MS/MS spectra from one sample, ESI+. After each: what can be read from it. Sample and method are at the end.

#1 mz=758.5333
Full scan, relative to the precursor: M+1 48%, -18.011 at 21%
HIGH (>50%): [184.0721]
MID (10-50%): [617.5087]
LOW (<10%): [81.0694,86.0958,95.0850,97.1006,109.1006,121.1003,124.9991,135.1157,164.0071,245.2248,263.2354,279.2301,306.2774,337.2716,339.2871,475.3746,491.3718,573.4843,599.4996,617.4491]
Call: The ion is C41H77NO9P+. Class: Glycerophospholipids. RT = 9.3 min Collision energy 27.

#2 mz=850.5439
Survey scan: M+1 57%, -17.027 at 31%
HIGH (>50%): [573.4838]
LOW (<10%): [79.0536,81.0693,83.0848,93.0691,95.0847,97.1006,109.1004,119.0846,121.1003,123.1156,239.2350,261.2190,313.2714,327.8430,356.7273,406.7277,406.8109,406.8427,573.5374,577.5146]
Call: Level 3: PI 34:3 | C43H77O13P | [M+NH4]+. RT = 9.3 min Collision energy 27.

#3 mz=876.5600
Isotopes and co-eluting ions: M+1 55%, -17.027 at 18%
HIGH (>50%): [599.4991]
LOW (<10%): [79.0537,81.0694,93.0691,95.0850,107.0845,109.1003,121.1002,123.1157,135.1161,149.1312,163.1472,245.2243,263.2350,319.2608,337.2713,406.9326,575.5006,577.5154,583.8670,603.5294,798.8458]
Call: PI 36:4, C45H79O13P, [M+NH4]+; phosphatidylinositol by its class-specific fragments. RT = 9.4 min Collision energy 27.

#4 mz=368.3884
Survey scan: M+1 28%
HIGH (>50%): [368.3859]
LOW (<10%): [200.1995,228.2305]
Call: Likely formula C24H49NO ([M+H]+, ion C24H50NO+). RT = 9.4 min Collision energy 27.

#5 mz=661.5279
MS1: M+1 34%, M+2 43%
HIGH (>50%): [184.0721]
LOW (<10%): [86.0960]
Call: [M+H]+ of SM 31:1;O2, C36H73N2O6P. RT = 9.4 min Collision energy 27.

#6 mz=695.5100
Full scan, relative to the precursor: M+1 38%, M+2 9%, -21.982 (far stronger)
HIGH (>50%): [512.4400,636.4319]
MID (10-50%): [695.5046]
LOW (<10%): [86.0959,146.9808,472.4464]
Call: Likely formula C37H73N2O6P ([M+Na]+, ion C37H73N2NaO6P+). Class: Sphingolipids. RT = 9.5 min Collision energy 27.

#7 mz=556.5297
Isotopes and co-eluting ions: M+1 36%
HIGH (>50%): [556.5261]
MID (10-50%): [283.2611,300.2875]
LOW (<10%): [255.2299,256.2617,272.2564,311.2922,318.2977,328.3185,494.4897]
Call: Best ion formula, uncertain: C34H70NO4+. Class: Fatty Acyls. RT = 9.5 min Collision energy 27.

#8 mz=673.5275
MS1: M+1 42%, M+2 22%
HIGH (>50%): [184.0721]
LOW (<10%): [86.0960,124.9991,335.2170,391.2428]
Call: sphingomyelin; SM 32:2;O2; C37H73N2O6P; [M+H]+. RT = 9.5 min Collision energy 27.

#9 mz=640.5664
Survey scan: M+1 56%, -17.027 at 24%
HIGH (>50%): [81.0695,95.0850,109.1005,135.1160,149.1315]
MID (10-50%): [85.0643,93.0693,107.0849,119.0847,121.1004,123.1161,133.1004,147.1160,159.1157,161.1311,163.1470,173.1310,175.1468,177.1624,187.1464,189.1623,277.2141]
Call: Precursor ion composition C42H74NO3+; no structure assigned. RT = 9.6 min Collision energy 27.

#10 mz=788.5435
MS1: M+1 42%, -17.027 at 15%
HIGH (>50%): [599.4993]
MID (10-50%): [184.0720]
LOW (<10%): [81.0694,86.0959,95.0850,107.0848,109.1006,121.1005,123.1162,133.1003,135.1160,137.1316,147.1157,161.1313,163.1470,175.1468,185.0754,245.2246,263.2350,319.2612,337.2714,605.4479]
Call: The ion is C42H79NO10P+. Class: Glycerophospholipids. RT = 9.6 min Collision energy 27.

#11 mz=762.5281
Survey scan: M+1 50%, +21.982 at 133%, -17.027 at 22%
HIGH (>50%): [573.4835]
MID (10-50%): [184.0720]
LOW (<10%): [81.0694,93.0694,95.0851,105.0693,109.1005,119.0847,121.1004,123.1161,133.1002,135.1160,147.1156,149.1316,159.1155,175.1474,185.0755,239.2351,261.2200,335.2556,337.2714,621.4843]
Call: The ion is C40H77NO10P+. Class: Glycerophospholipids. RT = 9.6 min Collision energy 27.

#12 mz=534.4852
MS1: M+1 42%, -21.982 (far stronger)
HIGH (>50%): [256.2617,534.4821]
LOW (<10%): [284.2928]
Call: The ion is C32H65NNaO3+. Another ion of the same compound would help confirm this. RT = 9.6 min Collision energy 27.

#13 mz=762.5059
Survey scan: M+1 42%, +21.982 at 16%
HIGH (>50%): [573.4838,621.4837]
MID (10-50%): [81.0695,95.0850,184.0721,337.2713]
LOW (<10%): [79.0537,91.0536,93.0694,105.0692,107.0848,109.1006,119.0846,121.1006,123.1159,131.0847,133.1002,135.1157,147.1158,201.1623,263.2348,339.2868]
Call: The ion is C43H73NO8P+. Class: Glycerophospholipids. RT = 9.7 min Collision energy 27.

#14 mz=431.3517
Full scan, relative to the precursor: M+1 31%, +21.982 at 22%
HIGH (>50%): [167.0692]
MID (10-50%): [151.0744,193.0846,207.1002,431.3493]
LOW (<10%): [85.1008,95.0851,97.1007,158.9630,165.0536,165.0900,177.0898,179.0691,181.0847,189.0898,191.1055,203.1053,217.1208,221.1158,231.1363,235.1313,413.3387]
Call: Likely formula C28H46O3 ([M+H]+, ion C28H47O3+). Class: Prenol lipids. RT = 9.8 min Collision energy 27.
Ranked candidates for C28H46O3 [M+H]+: CC(=CCC1=C(O)C(C)=C(C)C(=O)C1=O)CCCC(C)CCCC(C)CCCC(C)C, p=0.25 | CC1=C(C)C2=C(CCC(C)(CCCC(C)CCCC(C)CCCC(C)C)O2)C(=O)C1=O, p=0.19 | 2-hexadecyl-2,7,8-trimethyl-3,4-dihydrochromene-5,6-dione, CCCCCCCCCCCCCCCCC1(C)CCC2=C(O1)C(C)=C(C)C(=O)C2=O, p=0.03 | other, p=0.53

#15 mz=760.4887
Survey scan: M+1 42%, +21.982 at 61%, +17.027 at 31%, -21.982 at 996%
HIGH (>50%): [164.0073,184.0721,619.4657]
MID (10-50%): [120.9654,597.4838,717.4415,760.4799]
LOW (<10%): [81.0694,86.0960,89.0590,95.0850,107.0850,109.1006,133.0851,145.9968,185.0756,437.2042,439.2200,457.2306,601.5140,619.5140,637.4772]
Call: The ion is C41H72NNaO8P+. Class: Glycerophospholipids. RT = 9.8 min Collision energy 27.

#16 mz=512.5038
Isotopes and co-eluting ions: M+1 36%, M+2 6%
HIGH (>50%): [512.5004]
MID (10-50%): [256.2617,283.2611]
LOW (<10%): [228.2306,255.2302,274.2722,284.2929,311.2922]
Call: The ion is C32H66NO3+. RT = 9.8 min Collision energy 27.

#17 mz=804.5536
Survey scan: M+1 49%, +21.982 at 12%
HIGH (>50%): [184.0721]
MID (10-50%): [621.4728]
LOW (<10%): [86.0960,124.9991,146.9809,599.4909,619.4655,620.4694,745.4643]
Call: [M+H]+ of PC 38:7, C46H78NO8P. RT = 9.9 min Collision energy 27.

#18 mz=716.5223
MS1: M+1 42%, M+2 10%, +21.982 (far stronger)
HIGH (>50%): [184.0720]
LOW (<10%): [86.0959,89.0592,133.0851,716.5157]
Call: Likely formula C39H74NO8P ([M+H]+, ion C39H75NO8P+). Class: Glycerophospholipids. RT = 9.9 min Collision energy 27.

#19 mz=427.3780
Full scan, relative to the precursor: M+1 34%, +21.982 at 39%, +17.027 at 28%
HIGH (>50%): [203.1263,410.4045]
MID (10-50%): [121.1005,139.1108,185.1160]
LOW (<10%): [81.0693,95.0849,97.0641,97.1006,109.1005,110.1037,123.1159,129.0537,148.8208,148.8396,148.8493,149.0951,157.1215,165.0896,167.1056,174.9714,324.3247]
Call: Likely formula C26H50O4 ([M+H]+, ion C26H51O4+). Class: Fatty Acyls. RT = 9.9 min Collision energy 27.
Ranked candidates for C26H50O4 [M+H]+: bis (2ethylhexyl) sebacate, CCCCC(CC)COC(=O)CCCCCCCCC(=O)OCC(CC)CCCC, p=0.22 | Dioctyl sebacate, CCCCCCCCOC(=O)CCCCCCCCC(=O)OCCCCCCCC, p=0.09 | other, p=0.69

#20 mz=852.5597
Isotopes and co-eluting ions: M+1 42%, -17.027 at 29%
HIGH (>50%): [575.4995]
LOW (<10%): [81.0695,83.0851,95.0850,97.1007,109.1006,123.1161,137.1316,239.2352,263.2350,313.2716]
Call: [M+NH4]+ of PI 34:2, C43H79O13P (rule-based lipid annotation). RT = 9.9 min Collision energy 27.

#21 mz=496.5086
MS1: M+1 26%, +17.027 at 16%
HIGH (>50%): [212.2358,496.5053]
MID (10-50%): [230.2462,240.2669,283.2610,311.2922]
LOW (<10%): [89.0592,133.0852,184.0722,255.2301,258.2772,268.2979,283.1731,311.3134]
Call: Best ion formula, uncertain: C32H66NO2+. Class: Fatty Acyls. RT = 9.9 min Collision energy 27.

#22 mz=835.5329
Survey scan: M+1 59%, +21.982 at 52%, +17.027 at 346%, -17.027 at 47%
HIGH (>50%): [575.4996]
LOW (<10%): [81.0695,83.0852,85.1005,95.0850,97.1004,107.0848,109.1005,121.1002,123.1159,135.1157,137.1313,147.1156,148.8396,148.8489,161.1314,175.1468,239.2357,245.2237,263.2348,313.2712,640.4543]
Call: Likely formula C43H79O13P ([M+H]+, ion C43H80O13P+). Class: Glycerophospholipids. RT = 9.9 min Collision energy 27.

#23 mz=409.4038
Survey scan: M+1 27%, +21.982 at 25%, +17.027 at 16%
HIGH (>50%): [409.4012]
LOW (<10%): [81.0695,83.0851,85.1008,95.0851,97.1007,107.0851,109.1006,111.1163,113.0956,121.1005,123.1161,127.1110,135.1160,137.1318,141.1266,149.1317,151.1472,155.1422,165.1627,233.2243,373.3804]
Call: Likely formula C27H52O2 ([M+H]+, ion C27H53O2+). RT = 9.9 min Collision energy 27.

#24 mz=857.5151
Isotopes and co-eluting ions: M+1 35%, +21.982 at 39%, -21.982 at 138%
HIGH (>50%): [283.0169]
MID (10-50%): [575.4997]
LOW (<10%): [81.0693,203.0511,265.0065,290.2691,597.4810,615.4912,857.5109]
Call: Likely formula C43H79O13P ([M+Na]+, ion C43H79NaO13P+). Class: Glycerophospholipids. RT = 9.9 min Collision energy 27.

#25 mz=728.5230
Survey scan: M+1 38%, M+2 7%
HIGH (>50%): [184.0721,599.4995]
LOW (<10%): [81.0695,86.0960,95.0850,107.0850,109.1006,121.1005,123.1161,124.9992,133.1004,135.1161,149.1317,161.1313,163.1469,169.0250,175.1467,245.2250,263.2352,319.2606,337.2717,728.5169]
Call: phosphatidylcholine; PC 32:3; C40H74NO8P; [M+H]+. RT = 9.9 min Collision energy 27.

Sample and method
Source: Helicoverpa armigera
Instrument: Thermo Fusion Tribrid Orbitrap
Material: whole larvae
Time: late response (48 h)
Treatment: artificial diet (control)
Medium: artificial diet
Method: positive mode
Run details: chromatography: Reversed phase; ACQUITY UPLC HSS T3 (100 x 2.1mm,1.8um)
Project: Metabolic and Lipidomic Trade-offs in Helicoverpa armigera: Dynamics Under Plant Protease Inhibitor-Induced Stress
